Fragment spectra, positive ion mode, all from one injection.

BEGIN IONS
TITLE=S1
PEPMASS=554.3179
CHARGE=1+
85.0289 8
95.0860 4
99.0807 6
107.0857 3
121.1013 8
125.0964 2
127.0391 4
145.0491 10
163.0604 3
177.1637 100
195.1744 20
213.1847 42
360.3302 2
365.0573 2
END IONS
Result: Likely formula C25H44O12 ([M+NH4]+, ion C25H48NO12+). Estimated probability 0.99. Retention time: 218 s.
Annotated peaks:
  m/z 213.1847 C13H25O2+
  m/z 195.1744 C13H23O+
  m/z 177.1637 C13H21+
  m/z 145.0491 C6H9O4+
  m/z 121.1013 C9H13+
  m/z 99.0807 C6H11O+
  m/z 95.0860 C7H11+
  m/z 85.0289 C4H5O2+

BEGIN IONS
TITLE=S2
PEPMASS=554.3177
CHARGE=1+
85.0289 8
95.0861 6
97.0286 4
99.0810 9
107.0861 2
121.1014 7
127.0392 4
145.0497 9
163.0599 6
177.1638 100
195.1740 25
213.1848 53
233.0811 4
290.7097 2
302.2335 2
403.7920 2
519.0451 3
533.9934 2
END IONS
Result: Likely formula C25H44O12 ([M+NH4]+, ion C25H48NO12+). Estimated probability 0.99. Retention time: 219 s.
Annotated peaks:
  m/z 233.0811 C13H13O4+
  m/z 213.1848 C13H25O2+
  m/z 195.1740 C13H23O+
  m/z 177.1638 C13H21+
  m/z 163.0599 C6H11O5+
  m/z 145.0497 C6H9O4+
  m/z 121.1014 C9H13+
  m/z 99.0810 C6H11O+
  m/z 95.0861 C7H11+
  m/z 85.0289 C4H5O2+

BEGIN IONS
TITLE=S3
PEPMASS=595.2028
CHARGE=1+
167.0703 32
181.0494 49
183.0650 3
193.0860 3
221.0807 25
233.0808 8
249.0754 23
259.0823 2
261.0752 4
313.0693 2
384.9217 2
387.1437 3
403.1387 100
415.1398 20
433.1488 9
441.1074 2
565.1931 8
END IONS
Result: Composition C28H35O14+; not identified further. Likely class: Lignan glycosides. Estimated probability 1.00. Retention time: 220 s.
Annotated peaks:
  m/z 565.1931 C27H33O13+ loss of CH2O
  m/z 433.1488 C22H25O9+ loss of C6H10O5
  m/z 415.1398 C22H23O8+ loss of C6H12O6
  m/z 403.1387 C21H23O8+ loss of C7H12O6
  m/z 249.0754 C13H13O5+
  m/z 233.0808 C13H13O4+
  m/z 221.0807 C12H13O4+
  m/z 181.0494 C9H9O4+
  m/z 167.0703 C9H11O3+

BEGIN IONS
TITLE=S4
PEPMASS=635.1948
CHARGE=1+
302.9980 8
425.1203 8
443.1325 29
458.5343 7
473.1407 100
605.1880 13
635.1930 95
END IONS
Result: Likely formula C28H36O15 ([M+Na]+, ion C28H36NaO15+). Estimated probability 0.94. Retention time: 220 s.
Annotated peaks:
  m/z 635.1930 C28H36NaO15+ (precursor)
  m/z 473.1407 C22H26NaO10+ loss of C6H10O5
  m/z 425.1203 C21H22NaO8+
  m/z 302.9980 C10H7O11+

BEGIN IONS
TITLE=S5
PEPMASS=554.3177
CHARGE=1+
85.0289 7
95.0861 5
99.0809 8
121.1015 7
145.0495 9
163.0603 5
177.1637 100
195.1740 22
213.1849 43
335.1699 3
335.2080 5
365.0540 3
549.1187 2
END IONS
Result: Likely formula C25H44O12 ([M+NH4]+, ion C25H48NO12+). Estimated probability 0.99. Retention time: 221 s.
Annotated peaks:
  m/z 335.2080 C16H31O7+
  m/z 213.1849 C13H25O2+
  m/z 195.1740 C13H23O+
  m/z 177.1637 C13H21+
  m/z 163.0603 C6H11O5+
  m/z 145.0495 C6H9O4+
  m/z 121.1015 C9H13+
  m/z 99.0809 C6H11O+
  m/z 95.0861 C7H11+
  m/z 85.0289 C4H5O2+

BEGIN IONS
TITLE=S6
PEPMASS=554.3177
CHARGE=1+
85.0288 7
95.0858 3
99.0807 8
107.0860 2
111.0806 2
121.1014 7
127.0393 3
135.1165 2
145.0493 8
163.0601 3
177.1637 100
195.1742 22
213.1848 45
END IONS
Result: Likely formula C25H44O12 ([M+NH4]+, ion C25H48NO12+). Estimated probability 0.99. Retention time: 221 s.
Annotated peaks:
  m/z 213.1848 C13H25O2+
  m/z 195.1742 C13H23O+
  m/z 177.1637 C13H21+
  m/z 145.0493 C6H9O4+
  m/z 121.1014 C9H13+
  m/z 99.0807 C6H11O+
  m/z 85.0288 C4H5O2+

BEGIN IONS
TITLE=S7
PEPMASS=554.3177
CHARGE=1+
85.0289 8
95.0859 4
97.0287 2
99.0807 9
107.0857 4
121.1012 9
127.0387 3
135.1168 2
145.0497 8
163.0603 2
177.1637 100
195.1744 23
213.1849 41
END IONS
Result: Likely formula C25H44O12 ([M+NH4]+, ion C25H48NO12+). Estimated probability 0.99. Retention time: 222 s.
Annotated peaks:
  m/z 213.1849 C13H25O2+
  m/z 195.1744 C13H23O+
  m/z 177.1637 C13H21+
  m/z 145.0497 C6H9O4+
  m/z 121.1012 C9H13+
  m/z 107.0857 C8H11+
  m/z 99.0807 C6H11O+
  m/z 85.0289 C4H5O2+

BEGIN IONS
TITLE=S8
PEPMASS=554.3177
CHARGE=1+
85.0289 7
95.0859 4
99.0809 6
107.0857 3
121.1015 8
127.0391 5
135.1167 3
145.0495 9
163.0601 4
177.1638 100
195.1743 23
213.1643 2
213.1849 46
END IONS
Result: Likely formula C25H44O12 ([M+NH4]+, ion C25H48NO12+). Estimated probability 0.99. Retention time: 223 s.
Annotated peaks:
  m/z 213.1849 C13H25O2+
  m/z 195.1743 C13H23O+
  m/z 177.1638 C13H21+
  m/z 163.0601 C6H11O5+
  m/z 145.0495 C6H9O4+
  m/z 121.1015 C9H13+
  m/z 99.0809 C6H11O+
  m/z 95.0859 C7H11+
  m/z 85.0289 C4H5O2+

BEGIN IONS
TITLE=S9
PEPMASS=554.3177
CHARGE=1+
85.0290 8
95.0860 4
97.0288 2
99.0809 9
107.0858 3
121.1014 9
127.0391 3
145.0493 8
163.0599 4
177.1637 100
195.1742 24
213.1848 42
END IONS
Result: Likely formula C25H44O12 ([M+NH4]+, ion C25H48NO12+). Estimated probability 0.99. Retention time: 224 s.
Annotated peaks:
  m/z 213.1848 C13H25O2+
  m/z 195.1742 C13H23O+
  m/z 177.1637 C13H21+
  m/z 145.0493 C6H9O4+
  m/z 121.1014 C9H13+
  m/z 99.0809 C6H11O+
  m/z 95.0860 C7H11+
  m/z 85.0290 C4H5O2+

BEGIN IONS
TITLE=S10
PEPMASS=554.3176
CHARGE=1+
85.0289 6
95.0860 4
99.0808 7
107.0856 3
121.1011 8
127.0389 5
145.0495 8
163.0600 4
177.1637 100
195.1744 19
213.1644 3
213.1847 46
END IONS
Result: Likely formula C25H44O12 ([M+NH4]+, ion C25H48NO12+). Estimated probability 0.99. Retention time: 224 s.
Annotated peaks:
  m/z 213.1847 C13H25O2+
  m/z 195.1744 C13H23O+
  m/z 177.1637 C13H21+
  m/z 163.0600 C6H11O5+
  m/z 145.0495 C6H9O4+
  m/z 121.1011 C9H13+
  m/z 99.0808 C6H11O+
  m/z 95.0860 C7H11+
  m/z 85.0289 C4H5O2+

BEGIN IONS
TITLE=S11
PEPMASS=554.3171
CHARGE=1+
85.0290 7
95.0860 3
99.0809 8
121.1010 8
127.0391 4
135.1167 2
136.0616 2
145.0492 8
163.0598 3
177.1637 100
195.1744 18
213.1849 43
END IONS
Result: Likely formula C25H44O12 ([M+NH4]+, ion C25H48NO12+). Estimated probability 0.99. Retention time: 225 s.
Annotated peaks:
  m/z 213.1849 C13H25O2+
  m/z 195.1744 C13H23O+
  m/z 177.1637 C13H21+
  m/z 145.0492 C6H9O4+
  m/z 121.1010 C9H13+
  m/z 99.0809 C6H11O+
  m/z 85.0290 C4H5O2+

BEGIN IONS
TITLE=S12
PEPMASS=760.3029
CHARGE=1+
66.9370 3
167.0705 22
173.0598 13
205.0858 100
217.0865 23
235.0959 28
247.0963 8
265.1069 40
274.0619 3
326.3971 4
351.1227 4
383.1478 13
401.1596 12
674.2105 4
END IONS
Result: [M+NH4]+ of Eleutheroside E (C34H46O18); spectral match. OCC1OC(Oc2c(OC)cc(C3OCC4C(c5cc(OC)c(OC6OC(CO)C(O)C(O)C6O)c(OC)c5)OCC34)cc2OC)C(O)C(O)C1O No standard was run, so an isomer is possible. Retention time: 226 s.
Annotated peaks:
  m/z 401.1596 C22H25O7+
  m/z 383.1478 C22H23O6+
  m/z 265.1069 C14H17O5+
  m/z 247.0963 C14H15O4+
  m/z 235.0959 C13H15O4+
  m/z 217.0865 C13H13O3+
  m/z 205.0858 C12H13O3+
  m/z 173.0598 C11H9O2+
  m/z 167.0705 C9H11O3+

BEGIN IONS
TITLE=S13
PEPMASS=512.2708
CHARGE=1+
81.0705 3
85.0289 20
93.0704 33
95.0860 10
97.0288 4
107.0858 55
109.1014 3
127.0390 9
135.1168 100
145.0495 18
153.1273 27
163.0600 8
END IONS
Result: Likely formula C22H38O12 ([M+NH4]+, ion C22H42NO12+). Likely class: Prenol lipids. Estimated probability 0.99. Retention time: 226 s.
Annotated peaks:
  m/z 163.0600 C6H11O5+
  m/z 153.1273 C10H17O+
  m/z 145.0495 C6H9O4+
  m/z 135.1168 C10H15+
  m/z 107.0858 C8H11+
  m/z 97.0288 C5H5O2+
  m/z 95.0860 C7H11+
  m/z 93.0704 C7H9+
  m/z 85.0289 C4H5O2+

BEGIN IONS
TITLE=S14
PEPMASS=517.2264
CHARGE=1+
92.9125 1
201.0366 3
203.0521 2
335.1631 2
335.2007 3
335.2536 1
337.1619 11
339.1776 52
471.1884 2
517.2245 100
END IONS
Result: Likely formula C22H38O12 ([M+Na]+, ion C22H38NaO12+). Estimated probability 0.99. Retention time: 226 s.
Chance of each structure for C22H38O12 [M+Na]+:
  C=CC(C)(CCC=C(C)COC1OC(CO)C(O)C(O)C1O)OC1OC(CO)C(O)C(O)C1O (in silico) (15%)
  CC(=CCOC1OC(CO)C(O)C(O)C1O)CCC=C(C)COC1OC(CO)C(O)C(O)C1O (13%)
  something else (72%)
Annotated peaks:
  m/z 517.2245 C22H38NaO12+ (precursor)
  m/z 339.1776 C16H28NaO6+ loss of C6H10O6
  m/z 337.1619 C16H26NaO6+ loss of C6H12O6
  m/z 203.0521 C6H12NaO6+
  m/z 201.0366 C6H10NaO6+

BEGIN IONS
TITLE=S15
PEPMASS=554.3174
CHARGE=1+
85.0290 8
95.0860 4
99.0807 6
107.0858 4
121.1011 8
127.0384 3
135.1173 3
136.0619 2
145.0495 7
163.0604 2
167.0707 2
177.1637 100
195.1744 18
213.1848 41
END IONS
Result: Likely formula C25H44O12 ([M+NH4]+, ion C25H48NO12+). Estimated probability 0.99. Retention time: 227 s.
Annotated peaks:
  m/z 213.1848 C13H25O2+
  m/z 195.1744 C13H23O+
  m/z 177.1637 C13H21+
  m/z 145.0495 C6H9O4+
  m/z 121.1011 C9H13+
  m/z 107.0858 C8H11+
  m/z 99.0807 C6H11O+
  m/z 85.0290 C4H5O2+

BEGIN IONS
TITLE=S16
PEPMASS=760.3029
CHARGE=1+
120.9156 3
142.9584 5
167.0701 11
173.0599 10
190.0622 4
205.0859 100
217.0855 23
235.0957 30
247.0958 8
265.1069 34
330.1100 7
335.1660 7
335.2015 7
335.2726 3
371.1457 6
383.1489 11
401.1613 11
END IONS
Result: C34H46O18, seen as [M+NH4]+. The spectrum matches Eleutheroside E, COc1cc(C2OCC3C(c4cc(OC)c(OC5OC(CO)C(O)C(O)C5O)c(OC)c4)OCC23)cc(OC)c1OC1OC(CO)C(O)C(O)C1O (MSI level 2). Isomers are not excluded. Retention time: 227 s.
Annotated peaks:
  m/z 401.1613 C22H25O7+
  m/z 383.1489 C22H23O6+
  m/z 265.1069 C14H17O5+
  m/z 247.0958 C14H15O4+
  m/z 235.0957 C13H15O4+
  m/z 217.0855 C13H13O3+
  m/z 205.0859 C12H13O3+
  m/z 173.0599 C11H9O2+
  m/z 167.0701 C9H11O3+

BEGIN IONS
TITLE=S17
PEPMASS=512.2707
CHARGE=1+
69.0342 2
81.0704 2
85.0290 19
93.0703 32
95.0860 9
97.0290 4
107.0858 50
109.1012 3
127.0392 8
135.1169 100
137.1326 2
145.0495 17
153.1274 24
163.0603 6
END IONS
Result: Likely formula C22H38O12 ([M+NH4]+, ion C22H42NO12+). Likely class: Prenol lipids. Estimated probability 0.99. Retention time: 227 s.
Annotated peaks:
  m/z 163.0603 C6H11O5+
  m/z 153.1274 C10H17O+
  m/z 145.0495 C6H9O4+
  m/z 135.1169 C10H15+
  m/z 107.0858 C8H11+
  m/z 97.0290 C5H5O2+
  m/z 95.0860 C7H11+
  m/z 93.0703 C7H9+
  m/z 85.0290 C4H5O2+

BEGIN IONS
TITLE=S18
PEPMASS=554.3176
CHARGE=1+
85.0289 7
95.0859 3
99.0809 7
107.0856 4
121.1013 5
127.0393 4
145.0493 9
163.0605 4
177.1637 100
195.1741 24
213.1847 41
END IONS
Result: Likely formula C25H44O12 ([M+NH4]+, ion C25H48NO12+). Estimated probability 0.99. Retention time: 228 s.
Annotated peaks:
  m/z 213.1847 C13H25O2+
  m/z 195.1741 C13H23O+
  m/z 177.1637 C13H21+
  m/z 145.0493 C6H9O4+
  m/z 121.1013 C9H13+
  m/z 99.0809 C6H11O+
  m/z 85.0289 C4H5O2+

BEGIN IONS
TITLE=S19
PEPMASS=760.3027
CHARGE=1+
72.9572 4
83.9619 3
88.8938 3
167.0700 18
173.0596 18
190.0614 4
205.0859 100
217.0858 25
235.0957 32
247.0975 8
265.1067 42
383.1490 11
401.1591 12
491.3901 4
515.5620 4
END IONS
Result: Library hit: Eleutheroside E; C34H46O18; [M+NH4]+; c1(OC)cc(C2OCC3C(c4cc(OC)c(OC5OC(CO)C(O)C(O)C5O)c(OC)c4)OCC23)cc(OC)c1OC1OC(CO)C(O)C(O)C1O. Isomers are not excluded. Retention time: 228 s.
Annotated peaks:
  m/z 401.1591 C22H25O7+
  m/z 383.1490 C22H23O6+
  m/z 265.1067 C14H17O5+
  m/z 247.0975 C14H15O4+
  m/z 235.0957 C13H15O4+
  m/z 217.0858 C13H13O3+
  m/z 205.0859 C12H13O3+
  m/z 173.0596 C11H9O2+
  m/z 167.0700 C9H11O3+

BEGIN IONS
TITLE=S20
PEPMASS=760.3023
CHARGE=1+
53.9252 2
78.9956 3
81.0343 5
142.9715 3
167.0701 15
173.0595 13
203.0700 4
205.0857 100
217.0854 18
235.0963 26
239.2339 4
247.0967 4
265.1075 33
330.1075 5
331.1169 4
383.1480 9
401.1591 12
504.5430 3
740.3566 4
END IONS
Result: Eleutheroside E, C34H46O18, [M+NH4]+, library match (level 2). SMILES COc1cc(C2OCC3C(c4cc(OC)c(OC5OC(CO)C(O)C(O)C5O)c(OC)c4)OCC23)cc(OC)c1OC1OC(CO)C(O)C(O)C1O Isomers are not excluded. Retention time: 229 s.
Annotated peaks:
  m/z 401.1591 C22H25O7+
  m/z 383.1480 C22H23O6+
  m/z 331.1169 C18H19O6+
  m/z 265.1075 C14H17O5+
  m/z 247.0967 C14H15O4+
  m/z 235.0963 C13H15O4+
  m/z 217.0854 C13H13O3+
  m/z 205.0857 C12H13O3+
  m/z 203.0700 C12H11O3+
  m/z 173.0595 C11H9O2+
  m/z 167.0701 C9H11O3+

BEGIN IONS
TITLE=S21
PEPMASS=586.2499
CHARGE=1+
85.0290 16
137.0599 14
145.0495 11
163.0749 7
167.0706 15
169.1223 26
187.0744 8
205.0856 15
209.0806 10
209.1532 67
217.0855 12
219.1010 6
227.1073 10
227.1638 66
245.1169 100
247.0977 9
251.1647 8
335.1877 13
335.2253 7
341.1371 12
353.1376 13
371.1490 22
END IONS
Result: Likely formula C27H36O13 ([M+NH4]+, ion C27H40NO13+). Estimated probability 0.95. Retention time: 229 s.
Annotated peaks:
  m/z 251.1647 C15H23O3+
  m/z 247.0977 C14H15O4+
  m/z 245.1169 C15H17O3+
  m/z 227.1638 C13H23O3+
  m/z 227.1073 C15H15O2+
  m/z 219.1010 C13H15O3+
  m/z 217.0855 C13H13O3+
  m/z 209.1532 C13H21O2+
  m/z 209.0806 C11H13O4+
  m/z 205.0856 C12H13O3+
  m/z 169.1223 C10H17O2+
  m/z 167.0706 C9H11O3+
  m/z 163.0749 C10H11O2+
  m/z 145.0495 C6H9O4+
  m/z 137.0599 C8H9O2+
  m/z 85.0290 C4H5O2+

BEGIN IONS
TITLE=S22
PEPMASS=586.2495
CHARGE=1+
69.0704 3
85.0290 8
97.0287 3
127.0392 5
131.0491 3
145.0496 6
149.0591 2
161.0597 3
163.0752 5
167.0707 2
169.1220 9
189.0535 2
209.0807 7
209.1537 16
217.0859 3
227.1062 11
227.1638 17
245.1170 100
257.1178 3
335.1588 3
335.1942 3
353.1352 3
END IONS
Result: Likely formula C27H36O13 ([M+NH4]+, ion C27H40NO13+). Estimated probability 0.97. Retention time: 231 s.
Annotated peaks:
  m/z 245.1170 C15H17O3+
  m/z 227.1638 C13H23O3+
  m/z 227.1062 C15H15O2+
  m/z 209.1537 C13H21O2+
  m/z 209.0807 C11H13O4+
  m/z 169.1220 C10H17O2+
  m/z 163.0752 C10H11O2+
  m/z 145.0496 C6H9O4+
  m/z 85.0290 C4H5O2+

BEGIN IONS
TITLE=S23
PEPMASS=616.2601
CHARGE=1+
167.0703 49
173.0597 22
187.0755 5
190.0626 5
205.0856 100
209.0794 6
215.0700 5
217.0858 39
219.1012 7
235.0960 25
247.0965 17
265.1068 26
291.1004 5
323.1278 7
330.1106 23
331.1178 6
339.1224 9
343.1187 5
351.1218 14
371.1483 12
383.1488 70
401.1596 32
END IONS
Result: Likely formula C28H38O14 ([M+NH4]+, ion C28H42NO14+). Estimated probability 0.98. Retention time: 232 s.
Annotated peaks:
  m/z 331.1178 C18H19O6+
  m/z 330.1106 C18H18O6+•
  m/z 323.1278 C20H19O4+
  m/z 291.1004 C19H15O3+
  m/z 265.1068 C14H17O5+
  m/z 247.0965 C14H15O4+
  m/z 235.0960 C13H15O4+
  m/z 219.1012 C13H15O3+
  m/z 217.0858 C13H13O3+
  m/z 215.0700 C13H11O3+
  m/z 205.0856 C12H13O3+
  m/z 187.0755 C12H11O2+
  m/z 173.0597 C11H9O2+
  m/z 167.0703 C9H11O3+

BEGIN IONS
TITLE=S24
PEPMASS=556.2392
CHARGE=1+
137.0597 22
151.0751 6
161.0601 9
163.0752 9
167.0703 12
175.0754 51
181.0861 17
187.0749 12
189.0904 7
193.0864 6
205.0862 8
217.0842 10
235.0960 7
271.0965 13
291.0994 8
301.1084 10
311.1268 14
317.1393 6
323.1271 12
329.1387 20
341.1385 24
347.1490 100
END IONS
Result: Likely formula C26H34O12 ([M+NH4]+, ion C26H38NO12+). Estimated probability 0.97. Retention time: 232 s.
Annotated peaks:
  m/z 347.1490 C19H23O6+
  m/z 329.1387 C19H21O5+
  m/z 317.1393 C18H21O5+
  m/z 301.1084 C17H17O5+
  m/z 271.0965 C16H15O4+
  m/z 235.0960 C13H15O4+
  m/z 205.0862 C12H13O3+
  m/z 193.0864 C11H13O3+
  m/z 189.0904 C12H13O2+
  m/z 187.0749 C12H11O2+
  m/z 181.0861 C10H13O3+
  m/z 175.0754 C11H11O2+
  m/z 167.0703 C9H11O3+
  m/z 163.0752 C10H11O2+
  m/z 161.0601 C10H9O2+
  m/z 151.0751 C9H11O2+
  m/z 137.0597 C8H9O2+

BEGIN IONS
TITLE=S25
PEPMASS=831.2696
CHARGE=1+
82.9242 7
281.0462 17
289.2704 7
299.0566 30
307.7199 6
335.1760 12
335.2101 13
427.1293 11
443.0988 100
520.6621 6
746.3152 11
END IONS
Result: No confident match or formula. Retention time: 233 s.

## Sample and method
Species: Origanum
Instrument: Orbitrap Fusion
This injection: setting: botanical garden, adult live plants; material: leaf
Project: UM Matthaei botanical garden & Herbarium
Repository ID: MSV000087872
